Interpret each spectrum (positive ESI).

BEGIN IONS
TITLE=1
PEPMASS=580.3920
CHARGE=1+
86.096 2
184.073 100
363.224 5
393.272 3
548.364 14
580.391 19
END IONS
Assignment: Unassigned. RT 413 s.

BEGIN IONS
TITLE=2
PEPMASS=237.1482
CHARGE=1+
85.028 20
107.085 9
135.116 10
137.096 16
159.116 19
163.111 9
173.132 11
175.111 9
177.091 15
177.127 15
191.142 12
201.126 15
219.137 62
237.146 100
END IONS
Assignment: Composition C14H21O3+; not identified further. (p = 0.99). RT 422 s.
Assigned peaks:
  237.146 precursor
  219.137 C14H19O2+ (H2O lost)
  201.126 C14H17O+ (2 H2O lost)
  191.142 C13H19O+ (CH2O2 lost)
  177.127 C12H17O+ (C2H4O2 lost)
  177.091 C11H13O2+ (C3H8O lost)
  175.111 C12H15O+ (C2H6O2 lost)
  173.132 C13H17+ (CH2O2 + H2O lost)
  163.111 C11H15O+ (C3H6O2 lost)
  159.116 C12H15+ (C2H6O3 lost)
  137.096 C9H13O+
  135.116 C10H15+
  107.085 C8H11+
  85.028 C4H5O2+

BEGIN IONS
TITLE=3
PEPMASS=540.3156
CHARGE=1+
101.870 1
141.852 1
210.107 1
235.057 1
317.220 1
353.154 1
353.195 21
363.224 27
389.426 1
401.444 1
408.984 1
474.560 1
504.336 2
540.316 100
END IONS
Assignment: No confident match or formula. RT 438 s.

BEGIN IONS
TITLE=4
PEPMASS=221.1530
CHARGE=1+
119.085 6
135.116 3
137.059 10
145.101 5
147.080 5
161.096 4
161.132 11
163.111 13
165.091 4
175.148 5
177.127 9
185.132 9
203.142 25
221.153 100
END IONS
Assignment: Composition C14H21O2+; not identified further. (p = 1.00). RT 467 s.
Assigned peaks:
  221.153 precursor
  203.142 C14H19O+ (H2O lost)
  185.132 C14H17+ (2 H2O lost)
  177.127 C12H17O+ (C2H4O lost)
  175.148 C13H19+ (CH2O2 lost)
  165.091 C10H13O2+ (C4H8 lost)
  163.111 C11H15O+ (C3H6O lost)
  161.132 C12H17+ (C2H4O2 lost)
  161.096 C11H13O+ (C3H8O lost)
  147.080 C10H11O+ (C4H10O lost)
  145.101 C11H13+ (C3H8O2 lost)
  137.059 C8H9O2+ (C6H12 lost)
  135.116 C10H15+ (C4H6O2 lost)
  119.085 C9H11+

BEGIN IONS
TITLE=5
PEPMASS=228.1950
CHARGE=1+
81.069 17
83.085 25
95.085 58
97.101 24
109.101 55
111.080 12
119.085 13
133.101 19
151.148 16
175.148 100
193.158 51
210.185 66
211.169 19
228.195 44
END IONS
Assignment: Composition C13H26NO2+; not identified further. Class: Fatty Acyls. (p = 1.00). RT 493 s.
Assigned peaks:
  228.195 precursor
  211.169 C13H23O2+ (NH3 lost)
  210.185 C13H24NO+ (H2O lost)
  193.158 C13H21O+ (H2O + NH3 lost)
  175.148 C13H19+ (2 H2O + NH3 lost)
  151.148 C11H19+ (C2H7NO2 lost)
  133.101 C10H13+ (C3H13NO2 lost)
  119.085 C9H11+
  111.080 C7H11O+
  109.101 C8H13+
  97.101 C7H13+
  95.085 C7H11+
  83.085 C6H11+
  81.069 C6H9+

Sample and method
Source given for the study: environmental samples
Instrument: LTQ Orbitrap Elite
Preparation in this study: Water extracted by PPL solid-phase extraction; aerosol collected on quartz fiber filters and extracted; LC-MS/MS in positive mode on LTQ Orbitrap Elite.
Setting: coastal air
Latitude and longitude as deposited: 32.87 N, 117.25 W
Method: LC-MS/MS positive mode, LTQ Orbitrap Elite
Material: aerosol
Project: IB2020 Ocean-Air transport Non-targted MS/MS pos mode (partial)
Keywords: Non-targted MS/MS, DOM, Aerosols, Anthropogenic pollution
Repository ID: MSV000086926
